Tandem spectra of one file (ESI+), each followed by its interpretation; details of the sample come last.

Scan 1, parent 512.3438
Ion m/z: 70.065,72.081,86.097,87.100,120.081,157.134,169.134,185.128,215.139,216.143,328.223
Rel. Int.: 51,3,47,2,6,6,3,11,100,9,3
ion: C4H8N+,-,C5H12N+,-,C8H10N+,C8H17N2O+,-,C9H17N2O2+,C10H19N2O3+,-,-
-> Ion C25H46N5O6+, likely [M+H]+ of C25H45N5O6; structure open. Likely class: Polypeptides. Retention 2.8 min.

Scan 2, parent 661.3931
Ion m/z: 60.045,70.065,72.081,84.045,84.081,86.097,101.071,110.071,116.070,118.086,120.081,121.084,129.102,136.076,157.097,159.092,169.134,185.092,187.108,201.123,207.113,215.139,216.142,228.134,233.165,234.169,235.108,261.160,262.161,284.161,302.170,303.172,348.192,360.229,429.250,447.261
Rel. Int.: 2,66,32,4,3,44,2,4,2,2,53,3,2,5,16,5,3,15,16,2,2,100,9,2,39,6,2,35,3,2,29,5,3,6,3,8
ion: -,C4H8N+,C4H10N+,-,-,C5H12N+,-,-,-,-,C8H10N+,-,-,C8H10NO+,C7H13N2O2+,C10H11N2+,-,C8H13N2O3+,C8H15N2O3+,-,-,C10H19N2O3+,-,-,C14H21N2O+,-,-,C15H21N2O2+,-,-,C13H24N3O5+,-,-,C20H30N3O3+,-,C23H35N4O5+
-> Ion C33H53N6O8+, likely [M+H]+ of C33H52N6O8; structure open. Retention 2.8 min.
Possible structures for C33H52N6O8 [M+H]+ (probability): CC(C)CC(NC(=O)C(N)Cc1ccccc1)C(=O)NC(C(=O)NC(CO)C(=O)N1CCCC1C(=O)NC(C(=O)O)C(C)C)C(C)C (in silico) 0.14 | none of these 0.86

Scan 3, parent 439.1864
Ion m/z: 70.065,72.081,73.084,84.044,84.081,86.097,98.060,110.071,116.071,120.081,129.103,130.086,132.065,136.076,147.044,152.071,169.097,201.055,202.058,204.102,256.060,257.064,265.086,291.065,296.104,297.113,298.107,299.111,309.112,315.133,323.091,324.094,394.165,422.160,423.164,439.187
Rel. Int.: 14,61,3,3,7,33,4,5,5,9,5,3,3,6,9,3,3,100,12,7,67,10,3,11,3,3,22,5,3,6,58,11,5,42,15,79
ion: C4H8N+,C4H10N+,-,-,C5H10N+,C5H12N+,C5H8NO+,-,C5H10NO2+,C8H10N+,C6H13N2O+,-,-,C8H10NO+,C9H7O2+,-,-,C12H9O3+,-,C12H14NO2+,C14H10NO4+ (C10H17NO2 lost),-,-,C18H11O4+ (C6H16N2O2 lost),-,-,C17H16NO4+ (C7H11NO2 lost),-,-,C17H19N2O4+ (C7H8O2 lost),C19H15O5+ (C5H12N2O lost),-,C23H24NO5+ (CH3NO lost),C24H24NO6+ (NH3 lost),-,C24H27N2O6+ precursor
-> Ion formula probably C24H27N2O6+. Retention 2.5 min.

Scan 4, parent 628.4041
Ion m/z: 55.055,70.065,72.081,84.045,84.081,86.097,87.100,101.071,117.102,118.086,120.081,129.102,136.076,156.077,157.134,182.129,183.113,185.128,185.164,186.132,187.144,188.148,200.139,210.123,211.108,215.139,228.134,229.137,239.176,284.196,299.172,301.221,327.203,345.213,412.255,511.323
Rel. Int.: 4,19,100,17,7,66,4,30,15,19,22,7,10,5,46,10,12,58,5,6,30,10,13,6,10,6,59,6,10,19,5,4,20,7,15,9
ion: C4H7+,C4H8N+,C4H10N+,C4H6NO+,C5H10N+,C5H12N+,-,C4H9N2O+,C5H13N2O+,C5H12NO2+,C8H10N+,C6H13N2O+,C8H10NO+,C6H10N3O2+,C8H17N2O+,C9H16N3O+,C9H15N2O2+,C9H17N2O2+,-,-,C9H19N2O2+,-,C9H18N3O2+,C10H16N3O2+,C10H15N2O3+,C10H19N2O3+,C10H18N3O3+,-,C13H23N2O2+,C14H26N3O3+,-,-,-,C15H29N4O5+,C19H34N5O5+,C24H43N6O6+ (C5H11NO2 lost)
-> Ion C29H54N7O8+, likely [M+H]+ of C29H53N7O8; structure open. Retention 2.6 min.

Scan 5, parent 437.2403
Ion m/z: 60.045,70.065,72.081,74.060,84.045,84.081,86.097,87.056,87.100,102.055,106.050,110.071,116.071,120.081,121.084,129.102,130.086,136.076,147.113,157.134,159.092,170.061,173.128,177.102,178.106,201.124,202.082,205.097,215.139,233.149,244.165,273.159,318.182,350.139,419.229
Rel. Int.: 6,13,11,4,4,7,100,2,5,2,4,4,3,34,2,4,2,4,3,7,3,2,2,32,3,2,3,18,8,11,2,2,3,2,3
ion: C2H6NO+,C4H8N+,C4H10N+,-,-,C5H10N+,C5H12N+,-,-,-,-,C5H8N3+,-,C8H10N+,-,-,-,-,-,C8H17N2O+,-,-,-,C10H13N2O+,-,-,-,C11H13N2O2+,C10H19N2O3+,C10H21N2O4+,-,-,-,-,-
-> Ion C21H33N4O6+, likely [M+H]+ of C21H32N4O6; structure open. Likely class: Polypeptides. Retention 2.3 min.

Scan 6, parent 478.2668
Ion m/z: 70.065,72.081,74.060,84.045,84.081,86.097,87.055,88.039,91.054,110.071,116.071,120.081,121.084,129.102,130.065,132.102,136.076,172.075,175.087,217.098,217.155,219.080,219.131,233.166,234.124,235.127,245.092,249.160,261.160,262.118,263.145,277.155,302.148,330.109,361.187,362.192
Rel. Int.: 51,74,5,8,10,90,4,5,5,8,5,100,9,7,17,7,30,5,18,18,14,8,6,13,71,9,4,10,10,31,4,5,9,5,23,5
ion: C4H8N+,C4H10N+,C3H8NO+,C4H6NO+,C5H10N+,C5H12N+,C3H7N2O+,C3H6NO2+,C7H7+,C5H8N3+,C5H10NO2+,C8H10N+,-,C6H13N2O+,C9H8N+,C6H14NO2+,C8H10NO+,C11H10NO+,C10H11N2O+,C12H13N2O2+,C10H21N2O3+,C16H11O+,-,C14H21N2O+,C12H16N3O2+,-,C13H13N2O3+,C14H21N2O2+,C15H21N2O2+,C13H16N3O3+,-,C15H21N2O3+,C16H20N3O3+ (C7H16N2O3 lost),-,C18H25N4O4+ (C5H11NO2 lost),-
-> Ion C23H36N5O6+, likely [M+H]+ of C23H35N5O6; structure open. Retention 2.5 min.
Possible structures for C23H35N5O6 [M+H]+ (probability): CC(C)C(NC(=O)C(NC(=O)C(Cc1ccccc1)NC(=O)C(N)CC(N)=O)C(C)C)C(=O)O (in silico) 0.22 | none of these 0.78

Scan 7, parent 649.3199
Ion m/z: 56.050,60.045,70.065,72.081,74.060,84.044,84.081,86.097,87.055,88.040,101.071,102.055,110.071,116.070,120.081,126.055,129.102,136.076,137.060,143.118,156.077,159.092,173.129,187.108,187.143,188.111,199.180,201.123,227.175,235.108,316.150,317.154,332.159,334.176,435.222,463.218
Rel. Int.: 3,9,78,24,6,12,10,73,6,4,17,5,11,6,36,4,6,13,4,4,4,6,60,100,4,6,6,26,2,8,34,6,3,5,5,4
ion: -,C2H6NO+,C4H8N+,C4H10N+,C3H8NO+,C4H6NO+,C5H10N+,C5H12N+,C3H7N2O+,-,C4H9N2O+,C4H8NO2+,C5H8N3+,C5H10NO2+,C8H10N+,-,C6H13N2O+,C8H10NO+,-,-,C6H10N3O2+,C10H11N2+,C8H17N2O2+,C8H15N2O3+,-,-,C11H23N2O+,C9H17N2O3+,-,C12H15N2O3+,C13H22N3O6+,-,-,C17H24N3O4+,-,C22H31N4O7+ (C8H14N2O3 lost)
-> Ion C30H45N6O10+, likely [M+H]+ of C30H44N6O10; structure open. Likely class: Polypeptides. Retention 2.6 min.
Possible structures for C30H44N6O10 [M+H]+ (probability): CC(C)CC(NC(=O)C(N)CO)C(=O)NC(CC(=O)O)C(=O)NC(Cc1ccccc1)C(=O)N1CCCC1C(=O)NC(C)C(=O)O (in silico) 0.17 | none of these 0.83

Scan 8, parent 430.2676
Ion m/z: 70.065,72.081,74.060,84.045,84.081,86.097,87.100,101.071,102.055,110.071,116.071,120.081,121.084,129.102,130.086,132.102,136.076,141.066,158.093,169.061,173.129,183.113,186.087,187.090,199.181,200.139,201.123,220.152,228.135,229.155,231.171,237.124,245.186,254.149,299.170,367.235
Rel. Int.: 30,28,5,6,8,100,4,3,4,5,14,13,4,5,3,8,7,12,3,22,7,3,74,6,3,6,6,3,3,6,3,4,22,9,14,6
ion: C4H8N+,C4H10N+,C3H8NO+,C4H6NO+,C5H10N+,C5H12N+,-,-,-,C5H8N3+,C5H10NO2+,C8H10N+,-,C6H13N2O+,-,C6H14NO2+,C8H10NO+,C6H9N2O2+,-,C7H9N2O3+,C8H17N2O2+,-,C7H12N3O3+,-,-,C9H18N3O2+,C9H17N2O3+,-,-,C11H21N2O3+,-,C12H17N2O3+ (C7H19N3O3 lost),C12H25N2O3+ (C7H11N3O3 lost),C12H20N3O3+ (C7H16N2O3 lost),C13H23N4O4+ (C6H13NO2 lost),C18H31N4O4+ (CH5NO2 lost)
-> Ion C19H36N5O6+, likely [M+H]+ of C19H35N5O6; structure open. Retention 2.2 min.

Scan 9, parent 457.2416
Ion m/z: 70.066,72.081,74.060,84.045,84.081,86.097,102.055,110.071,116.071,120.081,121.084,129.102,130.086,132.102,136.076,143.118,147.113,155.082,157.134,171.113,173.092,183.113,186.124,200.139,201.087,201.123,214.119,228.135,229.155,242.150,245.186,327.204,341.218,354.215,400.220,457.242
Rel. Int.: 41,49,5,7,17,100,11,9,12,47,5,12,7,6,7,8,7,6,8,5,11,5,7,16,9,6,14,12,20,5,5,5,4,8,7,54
ion: C4H8N+,C4H10N+,C3H8NO+,C4H6NO+,C5H10N+,C5H12N+,C4H8NO2+,C5H8N3+,C5H10NO2+,C8H10N+,-,C6H13N2O+,C6H12NO2+,C6H14NO2+,C8H10NO+,C7H15N2O+,C6H15N2O2+,C7H11N2O2+,C8H17N2O+,C8H15N2O2+,C7H13N2O3+,C9H15N2O2+,C8H16N3O2+,C9H18N3O2+,C8H13N2O4+,C9H17N2O3+,C9H16N3O3+,-,C11H21N2O3+,C11H20N3O3+,C12H25N2O3+,-,-,C19H29N3NaO2+ (C3H5NO3 lost),C20H31N3NaO4+ (C2H3NO lost),C22H34N4NaO5+ precursor
-> Ion C22H34N4NaO5+, likely [M+Na]+ of C22H34N4O5; structure open. This ion alone may not settle the call. Retention 2.5 min.

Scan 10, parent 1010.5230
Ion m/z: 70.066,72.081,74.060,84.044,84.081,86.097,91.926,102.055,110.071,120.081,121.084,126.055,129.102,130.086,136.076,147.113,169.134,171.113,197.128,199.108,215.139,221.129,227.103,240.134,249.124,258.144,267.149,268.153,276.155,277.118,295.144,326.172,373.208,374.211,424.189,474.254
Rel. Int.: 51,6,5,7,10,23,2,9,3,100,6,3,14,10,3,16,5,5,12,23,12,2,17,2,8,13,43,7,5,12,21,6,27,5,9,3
ion: C4H8N+,C4H10N+,C3H8NO+,C4H6NO+,C5H10N+,C5H12N+,-,C4H8NO2+,-,C8H10N+,-,-,C6H13N2O+,C6H12NO2+,-,C6H15N2O2+,C9H17N2O+,C8H15N2O2+,C10H17N2O2+,C9H15N2O3+,C10H19N2O3+,-,-,-,C13H17N2O3+,-,C17H19N2O+,-,C11H22N3O5+,C14H17N2O4+,C18H19N2O2+,-,-,-,-,-
-> The ion is C49H72N9O14+. Likely class: Carboxylic acids and derivatives. Retention 2.6 min.

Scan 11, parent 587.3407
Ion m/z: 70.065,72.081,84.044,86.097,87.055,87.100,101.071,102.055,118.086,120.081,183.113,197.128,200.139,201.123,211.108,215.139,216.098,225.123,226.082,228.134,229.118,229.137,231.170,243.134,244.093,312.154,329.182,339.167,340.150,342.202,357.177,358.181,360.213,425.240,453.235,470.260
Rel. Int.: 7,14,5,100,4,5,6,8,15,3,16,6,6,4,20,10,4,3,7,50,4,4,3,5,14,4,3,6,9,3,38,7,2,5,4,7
ion: C4H8N+,C4H10N+,C4H6NO+,C5H12N+,-,-,C4H9N2O+,C4H8NO2+,C5H12NO2+,-,C9H15N2O2+,C10H17N2O2+,C9H18N3O2+,-,C10H15N2O3+,C10H19N2O3+,C8H14N3O4+,-,C9H12N3O4+,C10H18N3O3+,C10H17N2O4+,-,-,C11H19N2O4+,C9H14N3O5+,-,-,-,C15H22N3O6+,-,C15H25N4O6+,-,-,C20H33N4O6+ (C6H14N2O3 lost),-,C21H36N5O7+ (C5H11NO2 lost)
-> Ion C26H47N6O9+, likely [M+H]+ of C26H46N6O9; structure open. Likely class: Polypeptides. Retention 2.4 min.

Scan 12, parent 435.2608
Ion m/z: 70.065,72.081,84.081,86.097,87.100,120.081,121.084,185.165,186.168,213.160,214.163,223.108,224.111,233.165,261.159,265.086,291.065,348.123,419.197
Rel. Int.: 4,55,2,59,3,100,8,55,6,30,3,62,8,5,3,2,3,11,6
ion: C4H8N+,C4H10N+,-,C5H12N+,-,C8H10N+,-,C10H21N2O+,-,C11H21N2O2+,-,C11H15N2O3+,-,C14H21N2O+,-,-,-,-,-
-> Ion C22H35N4O5+, likely [M+H]+ of C22H34N4O5; structure open. Likely class: Polypeptides. Retention 2.5 min.
Possible structures for C22H34N4O5 [M+H]+ (probability): CC(C)CC(NC(=O)C(N)C(C)C)C(=O)NC(Cc1ccccc1)C(=O)NCC(=O)O (in silico) 0.12 | CCC(C)C(NC(=O)C(N)C(C)C)C(=O)NC(Cc1ccccc1)C(=O)NCC(=O)O (in silico) 0.03 | none of these 0.85

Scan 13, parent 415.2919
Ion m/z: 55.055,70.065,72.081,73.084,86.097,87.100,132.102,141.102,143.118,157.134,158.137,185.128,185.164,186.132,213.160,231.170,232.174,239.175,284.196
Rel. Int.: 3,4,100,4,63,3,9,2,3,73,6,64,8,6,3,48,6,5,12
ion: -,C4H8N+,C4H10N+,-,C5H12N+,-,C6H14NO2+,-,-,C8H17N2O+,-,C9H17N2O2+,C10H21N2O+,-,-,C11H23N2O3+ (C9H16N2O2 lost),-,C13H23N2O2+ (C7H16N2O3 lost),C14H26N3O3+ (C6H13NO2 lost)
-> Ion C20H39N4O5+, likely [M+H]+ of C20H38N4O5; structure open. Retention 2.5 min.
Possible structures for C20H38N4O5 [M+H]+ (probability): CCC(C)C(NC(=O)C(NC(=O)C(NC(=O)C(C)N)C(C)CC)C(C)C)C(=O)O (in silico) 0.07 | CCC(C)C(NC(=O)C(C)N)C(=O)NC(C(=O)NC(CC(C)C)C(=O)O)C(C)C (in silico) 0.03 | none of these 0.90

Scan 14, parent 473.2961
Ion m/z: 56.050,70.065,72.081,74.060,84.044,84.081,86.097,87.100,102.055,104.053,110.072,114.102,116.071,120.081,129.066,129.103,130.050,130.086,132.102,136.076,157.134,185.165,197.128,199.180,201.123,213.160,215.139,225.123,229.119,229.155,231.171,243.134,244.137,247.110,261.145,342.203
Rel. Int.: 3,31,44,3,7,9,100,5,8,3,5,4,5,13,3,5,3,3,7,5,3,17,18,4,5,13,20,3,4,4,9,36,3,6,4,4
ion: -,C4H8N+,C4H10N+,-,C4H6NO+,C5H10N+,C5H12N+,-,C4H8NO2+,-,C5H8N3+,-,C5H10NO2+,C8H10N+,-,C6H13N2O+,-,-,C6H14NO2+,C8H10NO+,-,C10H21N2O+,C10H17N2O2+,C11H23N2O+,C9H17N2O3+,C11H21N2O2+,C10H19N2O3+,-,-,-,C11H23N2O3+,C11H19N2O4+,-,-,-,-
-> Ion C22H41N4O7+, likely [M+H]+ of C22H40N4O7; structure open. Retention 2.6 min.

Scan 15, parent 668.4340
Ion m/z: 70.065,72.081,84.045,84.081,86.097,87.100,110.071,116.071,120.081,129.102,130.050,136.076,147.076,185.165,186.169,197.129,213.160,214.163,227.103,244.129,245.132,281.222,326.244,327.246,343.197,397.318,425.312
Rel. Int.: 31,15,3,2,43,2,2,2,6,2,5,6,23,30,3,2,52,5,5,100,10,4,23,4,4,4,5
ion: C4H8N+,C4H10N+,-,-,C5H12N+,-,-,-,C8H10N+,-,C5H8NO3+,C8H10NO+,C5H11N2O3+,C10H21N2O+,-,-,C11H21N2O2+,-,-,-,-,-,C17H32N3O3+,-,-,C21H41N4O3+,-
-> Ion C32H58N7O8+, likely [M+H]+ of C32H57N7O8; structure open. Retention 2.5 min.

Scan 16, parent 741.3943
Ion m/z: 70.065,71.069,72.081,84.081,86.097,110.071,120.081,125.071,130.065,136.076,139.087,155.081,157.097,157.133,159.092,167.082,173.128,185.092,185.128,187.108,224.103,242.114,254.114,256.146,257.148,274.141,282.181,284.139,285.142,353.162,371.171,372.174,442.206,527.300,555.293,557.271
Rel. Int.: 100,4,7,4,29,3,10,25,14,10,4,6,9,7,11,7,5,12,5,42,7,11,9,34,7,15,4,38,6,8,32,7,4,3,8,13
ion: C4H8N+,-,C4H10N+,-,C5H12N+,-,C8H10N+,C6H9N2O+,C9H8N+,C8H10NO+,C7H11N2O+,C7H11N2O2+,C7H13N2O2+,C8H17N2O+,C10H11N2+,C8H11N2O2+,C8H17N2O2+,C8H13N2O3+,C9H17N2O2+,C8H15N2O3+,C10H14N3O3+,-,-,-,-,-,-,C16H18N3O2+,-,C19H21N4O3+,-,-,-,-,-,-
-> Ion C36H53N8O9+, likely [M+H]+ of C36H52N8O9; structure open. Retention 2.8 min.

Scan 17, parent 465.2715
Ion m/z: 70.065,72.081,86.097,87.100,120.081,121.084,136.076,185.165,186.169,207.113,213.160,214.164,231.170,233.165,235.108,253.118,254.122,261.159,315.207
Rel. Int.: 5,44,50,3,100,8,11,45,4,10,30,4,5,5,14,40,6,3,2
ion: C4H8N+,C4H10N+,C5H12N+,-,C8H10N+,-,C8H10NO+,C10H21N2O+,-,C11H15N2O2+,C11H21N2O2+,-,C11H23N2O3+,C14H21N2O+,C12H15N2O3+,C12H17N2O4+,-,-,-
-> The ion is C23H37N4O6+. Retention 2.4 min.

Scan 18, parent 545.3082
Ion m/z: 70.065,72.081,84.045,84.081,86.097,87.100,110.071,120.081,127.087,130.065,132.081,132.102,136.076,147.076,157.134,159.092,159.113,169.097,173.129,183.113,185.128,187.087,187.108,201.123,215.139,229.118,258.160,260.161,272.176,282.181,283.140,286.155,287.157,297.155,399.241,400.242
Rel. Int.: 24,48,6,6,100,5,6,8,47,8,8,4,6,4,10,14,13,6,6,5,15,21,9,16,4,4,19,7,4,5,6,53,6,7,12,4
ion: C4H8N+,C4H10N+,C4H6NO+,C5H10N+,C5H12N+,-,C5H8N3+,C8H10N+,C6H11N2O+,C9H8N+,C9H10N+,C6H14NO2+,C8H10NO+,C5H11N2O3+,C8H17N2O+,C10H11N2+,C7H15N2O2+,C8H13N2O2+,C8H17N2O2+,C9H15N2O2+,C9H17N2O2+,C11H11N2O+,C8H15N2O3+,C9H17N2O3+,-,C10H17N2O4+,C15H20N3O+,C11H22N3O4+,C16H22N3O+,C14H24N3O3+,C12H19N4O4+,C16H20N3O2+,-,C13H21N4O4+,-,-
-> Ion C27H41N6O6+, likely [M+H]+ of C27H40N6O6; structure open. Retention 2.6 min.

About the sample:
Sample origin: Mus musculus
Instrument: Q Exactive
Study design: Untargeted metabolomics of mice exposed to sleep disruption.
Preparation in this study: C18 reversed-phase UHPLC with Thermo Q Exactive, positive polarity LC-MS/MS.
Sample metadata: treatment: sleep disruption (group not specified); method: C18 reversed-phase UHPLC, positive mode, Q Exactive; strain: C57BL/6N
Study: ONR MouseStudy
